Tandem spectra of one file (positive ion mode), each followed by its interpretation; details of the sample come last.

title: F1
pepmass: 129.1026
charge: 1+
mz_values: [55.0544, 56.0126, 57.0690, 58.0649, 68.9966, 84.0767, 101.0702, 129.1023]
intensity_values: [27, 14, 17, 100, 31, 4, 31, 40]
ann: ["C4H7+ loss of C2H6N2O", "C2H2NO+ loss of C4H11N", "C4H9+ loss of C2H4N2O", "C3H8N+ loss of C3H5NO", null, null, "C4H9N2O+ loss of C2H4", "C6H13N2O+ (precursor)"]
Assignment: Likely formula C6H12N2O ([M+H]+, ion C6H13N2O+). (p = 0.94). Retention time: 294 s.

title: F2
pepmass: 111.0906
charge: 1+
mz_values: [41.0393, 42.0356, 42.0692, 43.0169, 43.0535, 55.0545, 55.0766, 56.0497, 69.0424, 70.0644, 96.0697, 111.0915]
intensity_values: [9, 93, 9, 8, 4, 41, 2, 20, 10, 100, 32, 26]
ann: ["C3H5+ loss of C3H6N2", null, null, null, "C3H7+ loss of C3H4N2", "C4H7+ loss of C2H4N2", null, "C3H6N+ loss of C3H5N", null, "C4H8N+ loss of C2H3N", null, "C6H11N2+ (precursor)"]
Assignment: The ion is C6H11N2+. (p = 0.91). Retention time: 283 s.

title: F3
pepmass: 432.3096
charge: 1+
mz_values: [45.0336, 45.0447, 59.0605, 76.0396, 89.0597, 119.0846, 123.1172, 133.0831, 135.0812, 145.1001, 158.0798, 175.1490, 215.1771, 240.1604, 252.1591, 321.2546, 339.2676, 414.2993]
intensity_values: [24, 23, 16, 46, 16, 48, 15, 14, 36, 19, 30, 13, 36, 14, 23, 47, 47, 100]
ann: ["C2H5O+", null, null, "C2H6NO2+", null, "C9H11+", "C9H15+", null, "C9H11O+", "C11H13+", "C7H12NO3+", "C13H19+", null, "C13H22NO3+", "C14H22NO3+", null, "C24H35O+ loss of C2H7NO3", "C26H40NO3+ loss of H2O"]
Assignment: Glycoursodeoxycholic acid, CC(CCC(=O)NCC(=O)O)C1CCC2C3C(O)CC4CC(O)CCC4(C)C3CCC12C or a close isomer (C26H43NO5, [M+H-H2O]+). Class: Steroids and steroid derivatives. (p = 0.93). Retention time: 256 s.
Ranked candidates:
- Glycoursodeoxycholic acid, CC(CCC(=O)NCC(=O)O)C1CCC2C3C(O)CC4CC(O)CCC4(C)C3CCC12C as [M+H-H2O]+ 27%
- CC(CCC(=O)NCC(=O)O)C1CCC2C3CC=C4CC(O)CCC4(C)C3CCC12C as [M+H]+ 8%
- Glycohyodeoxycholic acid, CC(CCC(=O)NCC(=O)O)C1CCC2C3CC(O)C4CC(O)CCC4(C)C3CCC12C as [M+H-H2O]+ 7%
- glycodeoxycholic acid, CC(CCC(=O)NCC(=O)O)C1CCC2C3CCC4CC(O)CCC4(C)C3CC(O)C12C as [M+H-H2O]+ 4%
- not listed 54%

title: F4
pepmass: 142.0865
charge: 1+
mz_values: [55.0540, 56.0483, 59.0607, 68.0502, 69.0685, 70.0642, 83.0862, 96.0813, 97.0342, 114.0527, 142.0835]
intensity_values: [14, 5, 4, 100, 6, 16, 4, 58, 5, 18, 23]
ann: ["C4H7+ loss of C3H5NO2", "C3H6N+ loss of C4H6O2", null, "C4H6N+ loss of C3H6O2", null, "C4H8N+ loss of C3H4O2", "C6H11+ loss of CHNO2", "C6H10N+ loss of CH2O2", null, null, null]
Assignment: The ion is C7H12NO2+. Class: Carboxylic acids and derivatives. (p = 1.00). Retention time: 267 s.

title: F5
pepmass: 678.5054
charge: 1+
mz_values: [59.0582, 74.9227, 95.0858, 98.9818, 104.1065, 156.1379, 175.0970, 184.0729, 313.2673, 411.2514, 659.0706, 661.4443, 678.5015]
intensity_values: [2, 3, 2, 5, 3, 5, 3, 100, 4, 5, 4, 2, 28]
ann: [null, null, null, null, null, "C9H18NO+", null, "C5H15NO4P+", null, "C19H40O7P+", null, null, "C36H73NO8P+ (precursor)"]
Assignment: Fragments are those of a phosphatidylcholine. Mass fits PC 28:0, C36H72NO8P, as [M+H]+. Retention time: 258 s.

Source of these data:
Organism: Homo sapiens
Acquired on: 6545 Q-TOF LC/MS
Study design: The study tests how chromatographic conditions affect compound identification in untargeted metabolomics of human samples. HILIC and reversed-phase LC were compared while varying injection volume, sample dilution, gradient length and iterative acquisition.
Run details: dose: 2 uL injection
Study: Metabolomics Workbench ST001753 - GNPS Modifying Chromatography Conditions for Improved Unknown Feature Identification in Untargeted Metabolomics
Keywords: GNPS
